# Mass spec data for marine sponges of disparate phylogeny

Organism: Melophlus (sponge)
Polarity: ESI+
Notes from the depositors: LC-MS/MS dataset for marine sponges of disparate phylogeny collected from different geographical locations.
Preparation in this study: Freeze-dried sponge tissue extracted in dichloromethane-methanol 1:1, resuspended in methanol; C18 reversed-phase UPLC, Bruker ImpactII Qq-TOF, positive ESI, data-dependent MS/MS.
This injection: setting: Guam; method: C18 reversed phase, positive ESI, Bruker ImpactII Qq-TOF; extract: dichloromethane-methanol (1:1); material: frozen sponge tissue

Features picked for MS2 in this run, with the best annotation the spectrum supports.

{"id": 1, "precursor": 386.3254, "precursor_charge": "1+", "rt_sec": 852, "mz_array": [90.0547, 104.0703, 105.0735, 110.0595, 118.0856, 306.2784, 334.2748, 368.3150, 369.3195, 384.3104, 386.3252], "intensity_array": [30, 100, 5, 5, 4, 5, 5, 58, 13, 54, 70], "annotation": ["C3H8NO2+", "C4H10NO2+", "", "C6H8NO+", "C5H12NO2+", "C20H36NO+ (C2H8O3 lost)", "C21H36NO2+ (CH8O2 lost)", "C22H42NO3+ (H2O lost)", "", "", "C22H44NO4+ (precursor)"]}
Interpretation: The ion is C22H44NO4+. Confidence 1.00.

{"id": 2, "precursor": 386.3255, "precursor_charge": "1+", "rt_sec": 853, "mz_array": [90.0547, 95.0855, 97.1006, 104.0702, 110.0596, 118.0855, 306.2786, 366.3005, 368.3151, 369.3192, 384.3105, 386.3257], "intensity_array": [38, 5, 5, 100, 4, 5, 8, 7, 65, 14, 50, 68], "annotation": ["C3H8NO2+", "C7H11+", "C7H13+", "C4H10NO2+", "C6H8NO+", "C5H12NO2+", "C20H36NO+ (C2H8O3 lost)", "", "C22H42NO3+ (H2O lost)", "", "", "C22H44NO4+ (precursor)"]}
Interpretation: The ion is C22H44NO4+. Confidence 1.00.

{"id": 3, "precursor": 310.2368, "precursor_charge": "1+", "rt_sec": 854, "mz_array": [81.0700, 95.0854, 109.0282, 109.1009, 110.0596, 124.0760, 126.0548, 128.0702, 138.0909, 140.0702, 154.0864, 166.0857, 292.2260, 310.2372], "intensity_array": [3, 4, 2, 4, 2, 2, 2, 3, 2, 10, 2, 17, 2, 100], "annotation": ["C6H9+", "C7H11+", "C6H5O2+", "C8H13+", "C6H8NO+", "C7H10NO+", "C6H8NO2+", "C6H10NO2+", "C8H12NO+", "C7H10NO2+", "C8H12NO2+", "C9H12NO2+", "C18H30NO2+ (H2O lost)", "C18H32NO3+ (precursor)"]}
Interpretation: C18H31NO3, [M+H]+, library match (level 2). SMILES CCCCCCCCCCCC(=O)c1c(O)c(C)n(C)c1O The spectrum does not place double bonds or branches.

{"id": 4, "precursor": 400.3048, "precursor_charge": "1+", "rt_sec": 854, "mz_array": [90.0552, 97.1010, 104.0704, 118.0859, 119.0888, 223.2049, 308.2582, 309.2614, 340.2843, 341.2876, 358.2951, 400.3059], "intensity_array": [5, 5, 15, 100, 5, 9, 28, 5, 79, 16, 5, 11], "annotation": ["C3H8NO2+", "C7H13+", "C4H10NO2+", "C5H12NO2+", "", "C15H27O+", "C19H34NO2+ (C3H8O3 lost)", "", "C20H38NO3+ (C2H4O2 lost)", "", "C20H40NO4+ (C2H2O lost)", "C22H42NO5+ (precursor)"]}
Interpretation: The ion is C22H42NO5+. Confidence 0.98.

{"id": 5, "precursor": 400.3050, "precursor_charge": "1+", "rt_sec": 856, "mz_array": [104.0703, 116.0699, 118.0857, 223.2050, 308.2582, 309.2600, 340.2842, 341.2878, 362.1269, 400.3050], "intensity_array": [19, 6, 100, 11, 27, 5, 78, 18, 5, 16], "annotation": ["C4H10NO2+", "C5H10NO2+", "C5H12NO2+", "C15H27O+", "C19H34NO2+ (C3H8O3 lost)", "", "C20H38NO3+ (C2H4O2 lost)", "", "", "C22H42NO5+ (precursor)"]}
Interpretation: The ion is C22H42NO5+. Confidence 0.98.

{"id": 6, "precursor": 340.2836, "precursor_charge": "1+", "rt_sec": 857, "mz_array": [90.0546, 95.0851, 104.0702, 118.0858, 119.0887, 126.0548, 140.0335, 140.0704, 152.0699, 154.0490, 308.2574, 322.2367, 338.2685, 340.2837], "intensity_array": [14, 5, 100, 91, 5, 10, 8, 5, 5, 6, 6, 9, 44, 27], "annotation": ["C3H8NO2+", "C7H11+", "C4H10NO2+", "C5H12NO2+", "", "C6H8NO2+", "", "C7H10NO2+", "C8H10NO2+", "", "C19H34NO2+ (CH4O lost)", "", "", "C20H38NO3+ (precursor)"]}
Interpretation: C20H38NO3+; most likely C20H37NO3 as [M+H]+. No structure assigned. Likely class: Carboxylic acids and derivatives. Confidence 0.98.

{"id": 7, "precursor": 310.2368, "precursor_charge": "1+", "rt_sec": 858, "mz_array": [81.0696, 83.0853, 95.0853, 109.1009, 110.0597, 124.0747, 126.0544, 128.0700, 138.0907, 140.0698, 152.0701, 166.0856, 292.2268, 310.2366], "intensity_array": [3, 2, 5, 3, 3, 2, 6, 4, 2, 12, 5, 13, 2, 100], "annotation": ["C6H9+", "C6H11+", "C7H11+", "C8H13+", "C6H8NO+", "C7H10NO+", "C6H8NO2+", "C6H10NO2+", "C8H12NO+", "C7H10NO2+", "C8H10NO2+", "C9H12NO2+", "C18H30NO2+ (H2O lost)", "C18H32NO3+ (precursor)"]}
Interpretation: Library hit: CCCCCCCCCCCC(=O)c1c(O)c(C)n(C)c1O; C18H31NO3; [M+H]+. Chain, branch and double-bond positions are not determined.

{"id": 8, "precursor": 340.2837, "precursor_charge": "1+", "rt_sec": 858, "mz_array": [90.0548, 95.0853, 104.0703, 105.0731, 109.1006, 118.0858, 119.0890, 126.0543, 140.0336, 154.0492, 308.2565, 322.2374, 338.2686, 340.2836], "intensity_array": [45, 6, 100, 5, 4, 90, 4, 10, 5, 6, 7, 8, 53, 28], "annotation": ["C3H8NO2+", "C7H11+", "C4H10NO2+", "", "C8H13+", "C5H12NO2+", "", "C6H8NO2+", "", "", "C19H34NO2+ (CH4O lost)", "", "", "C20H38NO3+ (precursor)"]}
Interpretation: C20H38NO3+; most likely C20H37NO3 as [M+H]+. No structure assigned. Likely class: Carboxylic acids and derivatives. Confidence 0.98.

{"id": 9, "precursor": 342.2993, "precursor_charge": "1+", "rt_sec": 860, "mz_array": [81.0698, 90.0547, 95.0853, 104.0702, 105.0730, 109.1008, 118.0856, 154.0486, 308.2571, 322.2368, 340.2483, 340.2837, 342.2996], "intensity_array": [4, 100, 6, 58, 3, 4, 44, 4, 3, 5, 6, 18, 39], "annotation": ["C6H9+", "C3H8NO2+", "C7H11+", "C4H10NO2+", "", "C8H13+", "C5H12NO2+", "", "", "", "", "", "C20H40NO3+ (precursor)"]}
Interpretation: C20H40NO3+; most likely C20H39NO3 as [M+H]+. No structure assigned. Likely class: Carboxylic acids and derivatives. Confidence 0.99.

{"id": 10, "precursor": 342.2995, "precursor_charge": "1+", "rt_sec": 862, "mz_array": [81.0698, 90.0547, 91.0578, 95.0852, 104.0702, 109.1011, 118.0859, 154.0493, 340.2484, 340.2839, 342.2995], "intensity_array": [4, 100, 3, 7, 34, 4, 13, 3, 3, 8, 37], "annotation": ["C6H9+", "C3H8NO2+", "", "C7H11+", "C4H10NO2+", "", "C5H12NO2+", "", "", "", "C20H40NO3+ (precursor)"]}
Interpretation: C20H40NO3+; most likely C20H39NO3 as [M+H]+. No structure assigned. Confidence 0.99.

{"id": 11, "precursor": 328.2839, "precursor_charge": "1+", "rt_sec": 862, "mz_array": [95.0852, 104.0702, 105.0732, 118.0858, 296.2578, 328.2838], "intensity_array": [3, 100, 3, 40, 4, 14], "annotation": ["", "C4H10NO2+", "", "C5H12NO2+", "C18H34NO2+ (CH4O lost)", "C19H38NO3+ (precursor)"]}
Interpretation: C19H38NO3+; most likely C19H37NO3 as [M+H]+. No structure assigned. Confidence 0.76.

{"id": 12, "precursor": 328.2839, "precursor_charge": "1+", "rt_sec": 865, "mz_array": [95.0855, 104.0703, 105.0736, 118.0861, 328.2841], "intensity_array": [4, 100, 4, 10, 12], "annotation": ["", "C4H10NO2+", "", "C5H12NO2+", "C19H38NO3+ (precursor)"]}
Interpretation: C19H38NO3+; most likely C19H37NO3 as [M+H]+. No structure assigned. Confidence 0.76.

{"id": 13, "precursor": 398.3257, "precursor_charge": "1+", "rt_sec": 867, "mz_array": [95.0853, 104.0704, 116.0704, 118.0860, 119.0891, 340.2846, 366.3007, 380.3160, 381.3199, 398.3264], "intensity_array": [4, 14, 5, 100, 4, 3, 11, 22, 5, 39], "annotation": ["", "C4H10NO2+", "C5H10NO2+", "C5H12NO2+", "", "", "C22H40NO3+ (CH4O lost)", "C23H42NO3+ (H2O lost)", "", "C23H44NO4+ (precursor)"]}
Interpretation: The ion is C23H44NO4+. Likely class: Carboxylic acids and derivatives. Confidence 1.00.

{"id": 14, "precursor": 360.2522, "precursor_charge": "1+", "rt_sec": 869, "mz_array": [81.0697, 95.0857, 109.1009, 128.0702, 140.0707, 154.0495, 170.0807, 172.0599, 182.0807, 192.1017, 194.1173, 215.1791, 342.2426, 360.2532], "intensity_array": [19, 23, 23, 100, 16, 88, 16, 35, 25, 15, 17, 21, 53, 32], "annotation": ["C6H9+", "C7H11+", "C8H13+", "C6H10NO2+", "C7H10NO2+", "C7H8NO3+", "C8H12NO3+", "", "C9H12NO3+", "C11H14NO2+", "C11H16NO2+", "C16H23+", "C22H32NO2+ (H2O lost)", "C22H34NO3+ (precursor)"]}
Interpretation: C22H34NO3+; most likely C22H33NO3 as [M+H]+. No structure assigned. Confidence 0.93.

{"id": 15, "precursor": 360.2523, "precursor_charge": "1+", "rt_sec": 870, "mz_array": [81.0701, 95.0857, 109.1011, 126.0546, 128.0704, 140.0704, 154.0496, 170.0808, 172.0602, 182.0810, 194.1173, 215.1789, 342.2431, 360.2534], "intensity_array": [21, 27, 22, 14, 96, 18, 100, 14, 42, 22, 15, 16, 50, 30], "annotation": ["C6H9+", "C7H11+", "C8H13+", "C6H8NO2+", "C6H10NO2+", "C7H10NO2+", "C7H8NO3+", "C8H12NO3+", "", "C9H12NO3+", "C11H16NO2+", "C16H23+", "C22H32NO2+ (H2O lost)", "C22H34NO3+ (precursor)"]}
Interpretation: C22H34NO3+; most likely C22H33NO3 as [M+H]+. No structure assigned. Confidence 0.93.

{"id": 16, "precursor": 398.3255, "precursor_charge": "1+", "rt_sec": 870, "mz_array": [95.0854, 104.0704, 116.0708, 118.0860, 119.0894, 366.3011, 380.3161, 381.3197, 398.3268], "intensity_array": [4, 27, 3, 100, 5, 10, 27, 6, 48], "annotation": ["C7H11+", "C4H10NO2+", "", "C5H12NO2+", "", "C22H40NO3+ (CH4O lost)", "C23H42NO3+ (H2O lost)", "", "C23H44NO4+ (precursor)"]}
Interpretation: The ion is C23H44NO4+. Confidence 1.00.

{"id": 17, "precursor": 378.2991, "precursor_charge": "1+", "rt_sec": 873, "mz_array": [90.0549, 93.0693, 95.0856, 104.0704, 118.0860, 119.0894, 128.0699, 140.0693, 154.0498, 172.0599, 346.2750, 362.2696, 376.2475, 378.3008], "intensity_array": [3, 3, 4, 7, 100, 5, 9, 5, 22, 7, 4, 8, 3, 8], "annotation": ["", "", "", "C4H10NO2+", "C5H12NO2+", "", "C6H10NO2+", "C7H10NO2+", "C7H8NO3+", "", "", "C22H36NO3+ (CH4 lost)", "", "C23H40NO3+ (precursor)"]}
Interpretation: The ion is C23H40NO3+. Confidence 0.99.

{"id": 18, "precursor": 322.2364, "precursor_charge": "1+", "rt_sec": 874, "mz_array": [97.0286, 114.0547, 126.0547, 128.0703, 140.0339, 140.0703, 152.0707, 154.0495, 158.0446, 166.0860, 172.0603, 182.0806, 304.2275, 322.2377], "intensity_array": [5, 10, 15, 21, 20, 15, 6, 43, 5, 8, 17, 9, 17, 100], "annotation": ["C5H5O2+", "C5H8NO2+", "C6H8NO2+", "C6H10NO2+", "C6H6NO3+", "C7H10NO2+", "C8H10NO2+", "C7H8NO3+", "", "C9H12NO2+", "", "C9H12NO3+", "C19H30NO2+ (H2O lost)", "C19H32NO3+ (precursor)"]}
Interpretation: C19H32NO3+; most likely C19H31NO3 as [M+H]+. No structure assigned. Confidence 0.75.

{"id": 19, "precursor": 386.3253, "precursor_charge": "1+", "rt_sec": 876, "mz_array": [104.0704, 116.0704, 118.0858, 119.0890, 354.2994, 368.3157, 369.3182, 386.3261], "intensity_array": [14, 3, 100, 5, 10, 21, 4, 42], "annotation": ["C4H10NO2+", "", "C5H12NO2+", "", "C21H40NO3+ (CH4O lost)", "C22H42NO3+ (H2O lost)", "", "C22H44NO4+ (precursor)"]}
Interpretation: The ion is C22H44NO4+. Likely class: Carboxylic acids and derivatives. Confidence 1.00.

{"id": 20, "precursor": 386.3251, "precursor_charge": "1+", "rt_sec": 877, "mz_array": [104.0701, 118.0856, 119.0884, 354.2990, 368.3145, 369.3185, 386.3251], "intensity_array": [12, 100, 5, 9, 18, 4, 40], "annotation": ["C4H10NO2+", "C5H12NO2+", "", "C21H40NO3+ (CH4O lost)", "C22H42NO3+ (H2O lost)", "", "C22H44NO4+ (precursor)"]}
Interpretation: The ion is C22H44NO4+. Confidence 1.00.

{"id": 21, "precursor": 322.2365, "precursor_charge": "1+", "rt_sec": 878, "mz_array": [97.0274, 114.0545, 126.0540, 128.0705, 140.0335, 140.0696, 152.0695, 154.0488, 158.0439, 166.0855, 172.0596, 182.0802, 304.2261, 322.2368], "intensity_array": [6, 7, 17, 25, 25, 18, 10, 35, 6, 13, 20, 7, 15, 100], "annotation": ["C5H5O2+", "C5H8NO2+", "C6H8NO2+", "C6H10NO2+", "C6H6NO3+", "C7H10NO2+", "C8H10NO2+", "C7H8NO3+", "", "C9H12NO2+", "", "C9H12NO3+", "C19H30NO2+ (H2O lost)", "C19H32NO3+ (precursor)"]}
Interpretation: C19H32NO3+; most likely C19H31NO3 as [M+H]+. No structure assigned. Confidence 0.75.

{"id": 22, "precursor": 380.2785, "precursor_charge": "1+", "rt_sec": 878, "mz_array": [90.0546, 95.0847, 104.0696, 118.0855, 119.0876, 126.0549, 128.0698, 140.0694, 154.0491, 172.0593, 182.0805, 362.2680, 378.2984, 380.2784], "intensity_array": [23, 7, 8, 61, 8, 7, 24, 9, 61, 21, 8, 18, 9, 100], "annotation": ["C3H8NO2+", "C7H11+", "C4H10NO2+", "C5H12NO2+", "", "C6H8NO2+", "C6H10NO2+", "C7H10NO2+", "C7H8NO3+", "C7H10NO4+", "C9H12NO3+", "C22H36NO3+ (H2O lost)", "", "C22H38NO4+ (precursor)"]}
Interpretation: C22H38NO4+; most likely C22H37NO4 as [M+H]+. No structure assigned. Confidence 0.91.

{"id": 23, "precursor": 366.2993, "precursor_charge": "1+", "rt_sec": 879, "mz_array": [90.0549, 95.0854, 104.0701, 105.0728, 118.0859, 128.0699, 154.0490, 172.0597, 350.2685, 364.2820, 366.2989], "intensity_array": [4, 4, 100, 5, 5, 4, 15, 7, 5, 6, 17], "annotation": ["", "", "C4H10NO2+", "", "C5H12NO2+", "C6H10NO2+", "C7H8NO3+", "", "C21H36NO3+ (CH4 lost)", "", "C22H40NO3+ (precursor)"]}
Interpretation: The ion is C22H40NO3+. Confidence 1.00.

{"id": 24, "precursor": 366.2991, "precursor_charge": "1+", "rt_sec": 880, "mz_array": [90.0548, 95.0850, 104.0701, 105.0733, 128.0701, 154.0490, 172.0599, 350.2677, 366.2993], "intensity_array": [4, 4, 100, 4, 3, 13, 5, 4, 13], "annotation": ["", "", "C4H10NO2+", "", "", "C7H8NO3+", "", "C21H36NO3+ (CH4 lost)", "C22H40NO3+ (precursor)"]}
Interpretation: The ion is C22H40NO3+. Confidence 1.00.

{"id": 25, "precursor": 354.2627, "precursor_charge": "1+", "rt_sec": 885, "mz_array": [90.0554, 104.0704, 114.0544, 118.0859, 126.0543, 128.0706, 140.0335, 140.0697, 154.0491, 172.0600, 336.2522, 337.2558, 352.2839, 354.2628], "intensity_array": [7, 36, 10, 42, 25, 15, 49, 11, 55, 23, 100, 22, 58, 69], "annotation": ["C3H8NO2+", "C4H10NO2+", "C5H8NO2+", "C5H12NO2+", "C6H8NO2+", "C6H10NO2+", "C6H6NO3+", "C7H10NO2+", "C7H8NO3+", "C7H10NO4+", "C20H34NO3+ (H2O lost)", "", "", "C20H36NO4+ (precursor)"]}
Interpretation: C20H36NO4+; most likely C20H35NO4 as [M+H]+. No structure assigned. Confidence 0.95.

{"id": 26, "precursor": 348.2527, "precursor_charge": "1+", "rt_sec": 886, "mz_array": [114.0546, 126.0543, 128.0703, 140.0335, 152.0703, 154.0493, 156.0647, 158.0443, 168.0649, 178.0851, 180.1013, 330.2419, 331.2452, 348.2529], "intensity_array": [88, 31, 12, 100, 12, 15, 15, 36, 30, 12, 18, 65, 14, 96], "annotation": ["C5H8NO2+", "C6H8NO2+", "C6H10NO2+", "C6H6NO3+", "C8H10NO2+", "C7H8NO3+", "C7H10NO3+", "", "C8H10NO3+", "C10H12NO2+", "C10H14NO2+", "C21H32NO2+ (H2O lost)", "", "C21H34NO3+ (precursor)"]}
Interpretation: The ion is C21H34NO3+. Confidence 1.00.

{"id": 27, "precursor": 348.2525, "precursor_charge": "1+", "rt_sec": 888, "mz_array": [95.0851, 112.0390, 114.0545, 126.0544, 128.0702, 140.0334, 154.0490, 156.0651, 158.0439, 168.0648, 180.1012, 330.2420, 331.2450, 348.2527], "intensity_array": [12, 11, 86, 32, 12, 100, 17, 15, 31, 27, 19, 64, 15, 86], "annotation": ["C7H11+", "C5H6NO2+", "C5H8NO2+", "C6H8NO2+", "C6H10NO2+", "C6H6NO3+", "C7H8NO3+", "C7H10NO3+", "", "C8H10NO3+", "C10H14NO2+", "C21H32NO2+ (H2O lost)", "", "C21H34NO3+ (precursor)"]}
Interpretation: The ion is C21H34NO3+. Confidence 1.00.

{"id": 28, "precursor": 368.2784, "precursor_charge": "1+", "rt_sec": 891, "mz_array": [90.0545, 104.0703, 118.0855, 126.0543, 128.0699, 140.0696, 154.0492, 155.0522, 172.0597, 182.0806, 350.2680, 351.2705, 366.2981, 368.2786], "intensity_array": [16, 50, 6, 7, 17, 8, 69, 5, 27, 6, 34, 7, 9, 100], "annotation": ["C3H8NO2+", "C4H10NO2+", "C5H12NO2+", "C6H8NO2+", "C6H10NO2+", "C7H10NO2+", "C7H8NO3+", "", "C7H10NO4+", "C9H12NO3+", "C21H36NO3+ (H2O lost)", "", "", "C21H38NO4+ (precursor)"]}
Interpretation: The ion is C21H38NO4+. Confidence 1.00.

{"id": 29, "precursor": 414.3204, "precursor_charge": "1+", "rt_sec": 891, "mz_array": [83.0853, 90.0549, 97.1011, 104.0703, 118.0856, 121.1012, 265.2518, 354.2993, 355.3026, 372.3108, 414.3206], "intensity_array": [4, 36, 4, 11, 8, 3, 15, 100, 22, 5, 9], "annotation": ["", "C3H8NO2+", "C7H13+", "C4H10NO2+", "C5H12NO2+", "", "C18H33O+", "C21H40NO3+ (C2H4O2 lost)", "", "C21H42NO4+ (C2H2O lost)", "C23H44NO5+ (precursor)"]}
Interpretation: C23H44NO5+; most likely C23H43NO5 as [M+H]+. No structure assigned. Confidence 0.92.
Possible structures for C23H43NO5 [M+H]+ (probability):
  CCCCCCCCCCCCCCCC(CC(=O)NC(C)C(=O)O)OC(C)=O (in silico) (0.12)
  something else (0.88)

{"id": 30, "precursor": 368.2785, "precursor_charge": "1+", "rt_sec": 893, "mz_array": [90.0548, 104.0704, 118.0861, 126.0541, 128.0701, 140.0336, 140.0699, 154.0492, 172.0597, 182.0806, 350.2682, 351.2713, 366.3002, 368.2789], "intensity_array": [21, 64, 11, 8, 18, 7, 8, 67, 25, 6, 33, 8, 11, 100], "annotation": ["C3H8NO2+", "C4H10NO2+", "C5H12NO2+", "C6H8NO2+", "C6H10NO2+", "C6H6NO3+", "C7H10NO2+", "C7H8NO3+", "C7H10NO4+", "C9H12NO3+", "C21H36NO3+ (H2O lost)", "", "", "C21H38NO4+ (precursor)"]}
Interpretation: The ion is C21H38NO4+. Confidence 1.00.

{"id": 31, "precursor": 414.3202, "precursor_charge": "1+", "rt_sec": 893, "mz_array": [83.0854, 90.0547, 95.0848, 97.1011, 104.0702, 118.0859, 121.1007, 265.2522, 354.2997, 355.3033, 372.3102, 414.3211], "intensity_array": [4, 39, 3, 4, 15, 9, 4, 14, 100, 21, 6, 10], "annotation": ["C6H11+", "C3H8NO2+", "", "", "C4H10NO2+", "C5H12NO2+", "", "C18H33O+", "C21H40NO3+ (C2H4O2 lost)", "", "C21H42NO4+ (C2H2O lost)", "C23H44NO5+ (precursor)"]}
Interpretation: C23H44NO5+; most likely C23H43NO5 as [M+H]+. No structure assigned. Confidence 0.92.
Possible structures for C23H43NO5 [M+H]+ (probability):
  CCCCCCCCCCCCCCCC(CC(=O)NC(C)C(=O)O)OC(C)=O (in silico) (0.12)
  something else (0.88)

{"id": 32, "precursor": 342.2995, "precursor_charge": "1+", "rt_sec": 896, "mz_array": [95.0852, 104.0704, 118.0858, 119.0891, 310.2729, 340.2481, 342.2998], "intensity_array": [4, 37, 100, 5, 6, 3, 13], "annotation": ["", "C4H10NO2+", "C5H12NO2+", "", "C19H36NO2+ (CH4O lost)", "", "C20H40NO3+ (precursor)"]}
Interpretation: C20H40NO3+; most likely C20H39NO3 as [M+H]+. No structure assigned. Confidence 0.98.

{"id": 33, "precursor": 364.2817, "precursor_charge": "1+", "rt_sec": 898, "mz_array": [81.0694, 90.0546, 95.0854, 104.0703, 118.0858, 126.0543, 128.0701, 140.0349, 140.0712, 154.0490, 172.0595, 350.2677, 362.2684, 364.2817], "intensity_array": [2, 2, 3, 34, 11, 3, 5, 2, 2, 12, 8, 6, 3, 100], "annotation": ["C6H9+", "C3H8NO2+", "C7H11+", "C4H10NO2+", "C5H12NO2+", "C6H8NO2+", "C6H10NO2+", "", "C7H10NO2+", "", "", "", "", "C20H39NNaO3+ (precursor)"]}
Interpretation: C20H39NNaO3+; most likely C20H39NO3 as [M+Na]+. No structure assigned. Another ion of the same compound would help confirm this. Confidence 0.92.
